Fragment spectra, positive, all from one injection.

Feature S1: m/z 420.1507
85.0292	342	C4H5O2+
88.1127	486
107.0496	999	C7H7O+
133.0650	290	C9H9O+
161.0598	943	C10H9O2+
177.0548	309	C10H9O3+
195.0654	753	C10H11O4+
205.0497	734	C11H9O4+
223.0604	479	C11H11O5+
241.0708	779	C11H13O6+
-> Ion formula C17H26NO11+; adduct and structure open. Estimated probability 1.00. Collision energy 27.5.

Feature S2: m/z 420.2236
81.0707	999	C6H9+
84.0451	158
85.0291	56	C4H5O2+
95.0860	112	C7H11+
105.0188	51	C3H5O4+
126.0551	369
130.0655	57
137.1324	226	C10H17+
168.0662	96	C8H10NO3+
290.0873	213	C11H16NO8+
-> Ion formula C19H34NO9+; adduct and structure open. Estimated probability 1.00. Collision energy 27.5.

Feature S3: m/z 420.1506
85.0291	27
137.0599	999	C8H9O2+
-> Likely formula C17H22O11 ([M+NH4]+, ion C17H26NO11+). Estimated probability 0.99. Collision energy 27.5.
Ranked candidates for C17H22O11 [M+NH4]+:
COc1cc(CO)ccc1OC1OC(COC(=O)CC(=O)O)C(O)C(O)C1O (in silico) (14%)
something else (86%)

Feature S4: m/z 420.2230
69.0344	335	C4H5O+
81.0706	756	C6H9+
85.0291	999	C4H5O2+
87.0084	312	C3H3O3+
97.0290	296	C5H5O2+
99.0446	294	C5H7O2+
105.0188	461	C3H5O4+
109.0288	361	C6H5O2+
127.0392	642	C6H7O3+
181.1226	377	C11H17O2+
-> Likely formula C19H30O9 ([M+NH4]+, ion C19H34NO9+). Estimated probability 0.95. Collision energy 27.5.
Ranked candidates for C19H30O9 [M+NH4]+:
CC(C)=CCCC(C)=CCOC1OC(COC(=O)CC(=O)O)C(O)C(O)C1O (19%)
C=CC(C)(CCC=C(C)C)OC1OC(COC(=O)CC(=O)O)C(O)C(O)C1O (16%)
something else (65%)

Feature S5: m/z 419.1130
121.0287	328	C7H5O2+
163.0757	12
259.0598	13
269.0444	13
284.0685	11
286.0471	13
301.0706	20	C16H13O6+
377.1021	71	C22H17O6+ (C2H2O lost)
387.0863	92	C23H15O6+ (CH4O lost)
419.1125	999	C24H19O7+ precursor
-> Ion formula C24H19O7+; adduct and structure open. Estimated probability 0.96. Collision energy 27.5.

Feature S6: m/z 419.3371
57.0707	469	C4H9+
67.0551	420	C5H7+
69.0707	425	C5H9+
81.0706	623	C6H9+
93.0705	466	C7H9+
95.0861	549	C7H11+
107.0860	324	C8H11+
135.1171	340	C10H15+
347.2951	983	C23H39O2+ (H8O4 lost)
365.3047	999	C23H41O3+ (3 H2O lost)
-> Likely formula C23H46O6 ([M+H]+, ion C23H47O6+). Estimated probability 0.93. Collision energy 27.5.
Ranked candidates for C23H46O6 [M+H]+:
9,10,12,13-tetrahydroxytricosanoic acid, CCCCCCCCCCC(O)C(O)CC(O)C(O)CCCCCCCC(=O)O (11%)
CCCCCCCC(O)C(O)CCC(O)C(O)CCCCCCCCCC(=O)O (in silico) (7%)
something else (82%)

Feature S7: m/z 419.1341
68.9980	97	C3HO2+
91.0547	126	C7H7+
135.0442	128	C8H7O2+
151.0392	451	C8H7O3+
163.0391	271	C9H7O3+
178.0622	206	C10H10O3+•
180.0417	95
195.0656	246	C10H11O4+
196.0732	114	C10H12O4+•
223.0602	999	C11H11O5+
-> Ion formula C21H23O9+; adduct and structure open. Estimated probability 1.00. Collision energy 27.5.

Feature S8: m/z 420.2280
170.0967	183	C12H12N+
174.1156	306	C11H14N2+•
181.0886	195	C13H11N+•
183.0677	74
196.1121	768	C14H14N+
198.0918	410	C13H12NO+
212.1075	183	C14H14NO+
224.1072	578	C15H14NO+
389.1873	168	C24H25N2O3+ (CH5N lost)
420.2279	999	C25H30N3O3+ precursor
-> Likely formula C25H29N3O3 ([M+H]+, ion C25H30N3O3+). Estimated probability 0.95. Collision energy 27.5.

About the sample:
Source given for the study: Selaginella moellendorffii
MS platform: Q Exactive
Data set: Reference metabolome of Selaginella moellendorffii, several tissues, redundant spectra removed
